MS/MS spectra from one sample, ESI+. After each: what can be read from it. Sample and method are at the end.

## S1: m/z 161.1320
79.0541,3 <C6H7+ (C6H10 lost)> / 81.0699,13 <C6H9+ (C6H8 lost)> / 91.0541,19 <C7H7+ (C5H10 lost)> / 93.0699,10 <C7H9+ (C5H8 lost)> / 105.0698,54 <C8H9+ (C4H8 lost)> / 117.0706,2 <C9H9+ (C3H8 lost)> / 118.0734,3 / 119.0854,49 <C9H11+ (C3H6 lost)> / 133.0642,4 / 133.1009,35 <C10H13+ (C2H4 lost)> / 152.1066,5 / 161.1324,100 <C12H17+ precursor>
Annotation: The ion is C12H17+. Possibly formed in the source. It comes off at 276 s.

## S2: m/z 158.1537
57.0703,12 <C4H9+> / 102.0912,50 <C5H12NO+ (C4H8 lost)> / 131.0851,2 / 158.1538,100 <C9H20NO+ precursor>
Annotation: Likely formula C9H19NO ([M+H]+, ion C9H20NO+). It comes off at 277 s.

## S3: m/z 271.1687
64.9846,4 / 84.0810,4 / 95.0855,10 <C7H11+> / 119.0864,5 <C9H11+> / 143.0853,96 <C11H11+> / 145.1015,7 <C11H13+> / 157.1017,7 <C12H13+> / 159.0812,5 <C11H11O+> / 159.1170,7 <C12H15+> / 170.1086,17 <C13H14+•> / 171.1167,19 <C13H15+> / 173.1307,6 / 181.1008,5 <C14H13+ (C4H10O2 lost)> / 193.1012,20 <C15H13+ (C3H10O2 lost)> / 197.1326,6 <C15H17+ (C3H6O2 lost)> / 207.9301,4 / 209.1335,9 / 211.1472,6 <C16H19+ (C2H4O2 lost)> / 225.1645,6 / 235.1478,100 <C18H19+ (2 H2O lost)> / 253.1586,40 <C18H21O+ (H2O lost)> / 253.1951,18
Annotation: The ion is C18H23O2+. It comes off at 277 s.

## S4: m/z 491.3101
58.0656,5 <C3H8N+> / 69.0702,5 <C5H9+> / 82.0651,5 <C5H8N+> / 84.0807,100 <C5H10N+> / 100.1118,8 <C6H14N+> / 128.0702,21 <C6H10NO2+> / 128.1067,8 <C7H14NO+> / 130.0862,45 <C6H12NO2+> / 166.1587,17 <C11H20N+> / 183.1854,18 <C11H23N2+> / 192.1383,5 <C12H18NO+> / 201.1272,6 <C14H17O+> / 255.1701,34 <C13H23N2O3+> / 327.1960,13 <C21H27O3+> / 404.2303,8 / 405.2385,13 <C22H33N2O5+ (C5H10O lost)> / 410.2691,6 <C26H36NO3+ (CH7NO3 lost)> / 429.3099,5 <C26H41N2O3+ (CH2O3 lost)> / 455.2897,16 <C27H39N2O4+ (2 H2O lost)> / 473.3011,99 <C27H41N2O5+ (H2O lost)> / 474.3030,6 / 491.3118,18 <C27H43N2O6+ precursor>
Annotation: Ion formula probably C27H43N2O6+. It comes off at 278 s.

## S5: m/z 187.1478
67.0545,2 <C5H7+> / 78.0950,2 / 81.0700,4 <C6H9+> / 88.0214,14 / 105.0698,3 <C8H9+ (C6H10 lost)> / 109.1008,4 <C8H13+ (C6H6 lost)> / 119.0849,5 <C9H11+ (C5H8 lost)> / 120.8573,2 / 131.0854,13 <C10H11+ (C4H8 lost)> / 145.1011,53 <C11H13+ (C3H6 lost)> / 159.1166,16 <C12H15+ (C2H4 lost)> / 172.1244,2 / 178.9641,2 / 187.1478,100 <C14H19+ precursor>
Annotation: The ion is C14H19+. It comes off at 280 s.

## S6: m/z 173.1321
59.0494,2 / 67.0545,3 <C5H7+> / 81.0700,2 <C6H9+ (C7H8 lost)> / 90.9030,2 / 91.0540,2 <C7H7+ (C6H10 lost)> / 98.9841,2 / 105.0696,2 <C8H9+ (C5H8 lost)> / 109.1011,5 <C8H13+ (C5H4 lost)> / 117.0694,7 <C9H9+ (C4H8 lost)> / 119.0852,2 <C9H11+ (C4H6 lost)> / 122.0189,8 / 129.0697,2 <C10H9+ (C3H8 lost)> / 131.0853,40 <C10H11+ (C3H6 lost)> / 132.0041,2 / 144.0933,3 / 145.0644,2 / 145.1011,23 <C11H13+ (C2H4 lost)> / 148.9773,2 / 149.9399,7 / 150.0139,9 / 158.1090,8 <C12H14+•> / 173.1322,100 <C13H17+ precursor>
Annotation: The ion is C13H17+. It comes off at 280 s.
Chance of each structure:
  0.05 4,6,7-trimethyl-1,2,3,4-tetrahydronaphthalen-1-ol, Cc1cc2c(cc1C)C(O)CCC2C as [M+H-H2O]+
  0.04 2,2,4,7-tetramethyl-1,3-dihydroinden-1-ol, Cc1ccc(C)c2c1CC(C)(C)C2O as [M+H-H2O]+
  0.03 1,1,6-Trimethyl-1,2-dihydronaphthalene, Cc1ccc2c(c1)C=CCC2(C)C as [M+H]+
  0.88 something else

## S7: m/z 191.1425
51.9918,4 / 58.0116,6 / 67.0545,6 <C5H7+> / 81.0699,6 <C6H9+> / 91.9124,6 / 93.0698,13 <C7H9+ (C6H10O lost)> / 95.0853,13 <C7H11+ (C6H8O lost)> / 105.0697,22 <C8H9+ (C5H10O lost)> / 107.0854,33 <C8H11+ (C5H8O lost)> / 117.0702,9 <C9H9+ (C4H10O lost)> / 119.0858,19 <C9H11+ (C4H8O lost)> / 121.1010,20 <C9H13+ (C4H6O lost)> / 131.0854,44 <C10H11+ (C3H8O lost)> / 133.1007,8 <C10H13+ (C3H6O lost)> / 145.1010,31 <C11H13+ (C2H6O lost)> / 147.1164,11 <C11H15+ (C2H4O lost)> / 149.0962,9 <C10H13O+ (C3H6 lost)> / 159.9350,5 / 163.1487,11 <C12H19+ (CO lost)> / 173.1315,48 <C13H17+ (H2O lost)> / 191.1423,100 <C13H19O+ precursor>
Annotation: The ion is C13H19O+. It comes off at 280 s.

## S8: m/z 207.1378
55.0547,5 <C4H7+> / 81.0700,5 <C6H9+> / 84.9596,24 / 91.0541,8 <C7H7+> / 93.0699,14 <C7H9+> / 95.0856,8 <C7H11+> / 101.0594,5 <C5H9O2+> / 105.0697,18 <C8H9+> / 107.0855,12 <C8H11+> / 115.9639,5 / 119.0854,25 <C9H11+ (C4H8O2 lost)> / 121.1013,5 <C9H13+ (C4H6O2 lost)> / 133.1010,15 <C10H13+ (C3H6O2 lost)> / 145.1005,5 <C11H13+ (C2H6O2 lost)> / 147.0795,5 <C10H11O+ (C3H8O lost)> / 147.1166,100 <C11H15+ (C2H4O2 lost)> / 149.0592,7 <C9H9O2+ (C4H10 lost)> / 161.1321,25 <C12H17+ (CH2O2 lost)> / 171.1166,7 <C13H15+ (2 H2O lost)> / 189.1268,20 <C13H17O+ (H2O lost)> / 189.1636,5 / 207.1375,21 <C13H19O2+ precursor>
Annotation: The ion is C13H19O2+. It comes off at 281 s.

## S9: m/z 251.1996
55.0547,9 <C4H7+> / 67.0545,60 <C5H7+> / 69.0700,9 <C5H9+> / 79.0543,12 <C6H7+> / 81.0698,79 <C6H9+> / 83.0856,11 <C6H11+> / 91.0541,8 <C7H7+> / 93.0698,27 <C7H9+> / 95.0854,100 <C7H11+> / 107.0851,20 <C8H11+> / 109.1011,67 <C8H13+> / 121.1009,29 <C9H13+> / 123.1168,28 <C9H15+> / 133.1010,23 <C10H13+> / 135.1167,11 <C10H15+> / 145.1010,10 / 159.1171,10 / 187.0887,8 / 187.1060,10 / 215.1790,12 <C16H23+ (2 H2O lost)> / 233.1900,12 <C16H25O+ (H2O lost)> / 251.2003,73 <C16H27O2+ precursor>
Annotation: The ion is C16H27O2+. Class: Fatty Acyls. It comes off at 282 s.

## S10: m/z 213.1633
53.0391,4 <C4H5+> / 63.0727,3 / 70.0655,4 / 88.0755,8 / 93.0698,4 <C7H9+> / 105.0700,4 <C8H9+> / 117.0700,7 <C9H9+ (C7H12 lost)> / 119.0851,6 <C9H11+ (C7H10 lost)> / 143.0855,7 <C11H11+ (C5H10 lost)> / 157.1010,28 <C12H13+ (C4H8 lost)> / 171.1168,20 <C13H15+ (C3H6 lost)> / 180.9858,3 / 185.1324,6 <C14H17+ (C2H4 lost)> / 195.1169,6 / 213.1635,100 <C16H21+ precursor>
Annotation: The ion is best explained as C16H21+. It comes off at 282 s.

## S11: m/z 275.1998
67.0545,5 <C5H7+> / 79.0544,10 <C6H7+> / 81.0700,13 <C6H9+> / 91.0541,14 <C7H7+> / 93.0697,6 <C7H9+> / 95.0853,6 <C7H11+> / 105.0700,17 <C8H9+> / 107.0490,3 <C7H7O+> / 107.0854,12 <C8H11+> / 119.0853,22 <C9H11+> / 121.0647,4 <C8H9O+> / 121.1014,5 <C9H13+> / 131.0853,10 <C10H11+> / 133.1010,26 <C10H13+> / 135.1163,4 <C10H15+> / 145.1011,6 <C11H13+> / 147.1162,17 <C11H15+> / 149.0956,4 <C10H13O+> / 159.1167,10 <C12H15+> / 161.1324,6 <C12H17+> / 257.1888,9 <C18H25O+ (H2O lost)> / 275.2000,100 <C18H27O2+ precursor>
Annotation: The ion is C18H27O2+. Class: Fatty Acyls. It comes off at 286 s.

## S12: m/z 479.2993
93.0696,6 <C7H9+> / 95.0854,8 <C7H11+> / 99.0442,5 <C5H7O2+> / 126.0219,19 / 145.1010,7 <C11H13+> / 147.1166,8 <C11H15+> / 159.1163,6 <C12H15+> / 183.1170,6 <C14H15+> / 195.1160,7 <C15H15+> / 208.0634,7 / 209.1330,6 <C16H17+> / 213.1612,6 / 227.1433,9 <C16H19O+> / 241.1948,8 <C18H25+> / 251.1789,35 <C19H23+> / 269.1894,100 <C19H25O+> / 270.1935,10 / 287.1996,75 <C19H27O2+> / 305.2099,48 <C19H29O3+> / 337.2523,10 <C24H33O+> / 462.2640,27 / 479.2999,6 <C27H43O7+ precursor>
Annotation: Likely formula C27H42O7 ([M+H]+, ion C27H43O7+). It comes off at 288 s.

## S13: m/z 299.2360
56.9654,6 / 56.9711,7 / 85.0650,9 <C5H9O+> / 95.0855,14 <C7H11+> / 105.8809,8 / 107.0860,9 <C8H11+> / 109.1013,8 <C8H13+> / 119.0856,12 <C9H11+> / 121.1017,8 <C9H13+> / 131.0854,17 <C10H11+> / 133.1015,14 <C10H13+> / 135.1169,7 <C10H15+> / 145.1013,18 <C11H13+> / 157.1021,11 / 159.1174,9 <C12H15+> / 173.1325,12 <C13H17+> / 185.1328,15 <C14H17+> / 187.1487,15 <C14H19+> / 199.1492,14 / 241.1952,14 <C18H25+ (C3H6O lost)> / 281.2273,51 <C21H29+ (H2O lost)> / 299.2375,100 <C21H31O+ precursor>
Annotation: The ion is C21H31O+. Class: Steroids and steroid derivatives. It comes off at 290 s.
Chance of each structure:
  0.44 5beta-pregnan-3,20-dione, CC(=O)C1CCC2C3CCC4CC(=O)CCC4(C)C3CCC12C as [M+H-H2O]+
  0.11 CC(=O)C1CCC2C3C=CC4=CCCCC4(C)C3CCC12C as [M+H]+
  0.45 something else

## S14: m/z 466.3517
81.0701,4 / 109.1011,4 / 126.0211,5 / 145.1005,3 / 159.1168,4 / 187.1475,3 / 269.1896,5 / 295.1049,3 / 308.8557,3 / 323.9038,4 / 395.2938,48 <C27H39O2+ (H9NO3 lost)> / 413.3039,100 <C27H41O3+ (2 H2O + NH3 lost)> / 414.3067,13 / 466.3501,12 <C27H48NO5+ precursor>
Annotation: Likely formula C27H44O5 ([M+NH4]+, ion C27H48NO5+). Class: Steroids and steroid derivatives. It comes off at 294 s.
Chance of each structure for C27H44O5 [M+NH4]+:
  0.14 7beta,12alpha-Dihydroxy-3-oxo-5beta-cholestan-26-oic acid, CC(CCCC(C)C1CCC2C3C(O)CC4CC(=O)CCC4(C)C3CC(O)C12C)C(=O)O
  0.86 something else

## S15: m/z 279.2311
67.0545,64 <C5H7+> / 69.0703,8 <C5H9+> / 79.0546,8 <C6H7+> / 81.0699,100 <C6H9+> / 83.0858,6 <C6H11+> / 93.0699,11 <C7H9+> / 95.0854,91 <C7H11+> / 97.1014,6 <C7H13+> / 107.0855,12 <C8H11+> / 109.1010,35 <C8H13+> / 119.0859,6 <C9H11+> / 121.1009,11 <C9H13+> / 123.1167,22 <C9H15+> / 131.0859,6 <C10H11+> / 133.1013,7 <C10H13+> / 135.1166,10 <C10H15+> / 137.1320,16 <C10H17+> / 145.1014,7 <C11H13+> / 149.1330,7 <C11H17+> / 173.1329,8 / 261.2232,7 / 279.2310,41 <C18H31O2+ precursor>
Annotation: The ion is C18H31O2+. Class: Fatty Acyls. It comes off at 295 s.

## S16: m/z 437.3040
81.0699,21 <C6H9+> / 95.0854,34 <C7H11+> / 105.0698,18 <C8H9+> / 107.0853,26 <C8H11+> / 119.0854,27 <C9H11+> / 121.1011,21 <C9H13+> / 133.1011,22 <C10H13+> / 145.1011,34 <C11H13+> / 147.1165,25 <C11H15+> / 157.1008,18 <C12H13+> / 159.1167,98 <C12H15+> / 161.1322,30 <C12H17+> / 173.1322,28 <C13H17+> / 175.1480,43 <C13H19+> / 185.1322,36 <C14H17+> / 187.1478,64 <C14H19+> / 189.1635,26 <C14H21+> / 201.1634,26 <C15H21+> / 203.1428,20 <C14H19O+> / 204.1746,32 / 267.2065,29 / 437.3032,100 <C29H41O3+ precursor>
Annotation: The ion is C29H41O3+. It comes off at 296 s.

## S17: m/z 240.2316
57.0704,4 <C4H9+> / 71.0854,5 <C5H11+> / 76.9397,4 / 81.0698,5 <C6H9+> / 95.0853,9 <C7H11+> / 105.8941,4 / 120.0605,4 / 130.1050,5 / 167.2171,4 / 240.2316,100 <C15H30NO+ precursor>
Annotation: The ion is C15H30NO+. It comes off at 296 s.

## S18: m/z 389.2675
81.0702,11 <C6H9+> / 83.0854,8 <C6H11+> / 91.0539,8 <C7H7+> / 93.0703,8 <C7H9+> / 95.0857,14 <C7H11+> / 105.0702,8 <C8H9+> / 119.0858,13 <C9H11+> / 121.1016,11 <C9H13+> / 133.1013,9 <C10H13+> / 135.1179,8 / 145.1012,9 <C11H13+> / 147.1173,13 <C11H15+> / 157.1017,15 <C12H13+> / 159.1170,14 <C12H15+> / 161.1328,11 <C12H17+> / 177.1269,10 <C12H17O+> / 185.1336,9 / 189.1277,14 <C13H17O+> / 335.2340,22 / 353.2470,75 <C24H33O2+ (2 H2O lost)> / 371.2596,34 / 389.2685,100 <C24H37O4+ precursor>
Annotation: The ion is C24H37O4+. Class: Steroids and steroid derivatives. It comes off at 297 s.

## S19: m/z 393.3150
81.0699,12 <C6H9+> / 93.0700,10 <C7H9+> / 95.0853,38 <C7H11+> / 105.0701,13 <C8H9+> / 107.0855,14 <C8H11+> / 109.1009,24 <C8H13+> / 119.0853,58 <C9H11+> / 121.1009,15 <C9H13+> / 133.1010,10 <C10H13+> / 135.1167,11 <C10H15+> / 145.1013,43 <C11H13+> / 147.1169,15 <C11H15+> / 159.1168,39 <C12H15+> / 171.1165,26 <C13H15+> / 173.1323,64 <C13H17+> / 185.1321,27 <C14H17+> / 187.1478,42 <C14H19+> / 189.1638,25 <C14H21+> / 199.1466,12 / 201.1637,29 <C15H21+> / 348.2894,9 / 393.3170,100 <C28H41O+ precursor>
Annotation: The ion is C28H41O+. It comes off at 298 s.

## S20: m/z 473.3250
95.0855,19 <C7H11+> / 107.0856,22 <C8H11+> / 119.0853,21 <C9H11+> / 135.1165,28 <C10H15+> / 145.1009,27 <C11H13+> / 147.1165,15 <C11H15+> / 149.0959,100 <C10H13O+> / 159.1165,19 <C12H15+> / 161.1324,23 <C12H17+> / 173.1322,27 <C13H17+> / 175.1479,22 <C13H19+> / 185.1326,33 <C14H17+> / 187.1478,36 <C14H19+> / 191.1433,17 <C13H19O+> / 199.1474,18 <C15H19+> / 217.1585,16 <C15H21O+> / 231.1379,14 / 233.1531,19 <C15H21O2+> / 409.3107,17 <C28H41O2+ (CH2O2 + H2O lost)> / 419.2943,15 / 427.3209,32 / 455.3105,18
Annotation: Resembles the [M+H]+ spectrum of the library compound (C=C(C)C1CCC2(C(=O)O)CCC3(C)C(CCC4C5(C)CCC(=O)C(C)(C)C5C(O)CC43C)C12, m/z 471.3469); the precursor differs by +O -CH2. 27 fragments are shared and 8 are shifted. Ion C29H45O5+, neutral C29H44O5. The scaffold is a hypothesis. It comes off at 298 s.

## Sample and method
Organism or sample type: Mus musculus
MS platform: Q Exactive
Sample metadata: time: necropsy; latitude and longitude as deposited: 42.06 N, 87.67 W; extract: methanol-water (1:1); treatment: BBS (control); sleep: sleep deprivation; strain: C57BL/6N; material: stool; method: C18 reverse phase, positive mode, Q Exactive
Data set: ONR Primary - Stool
MassIVE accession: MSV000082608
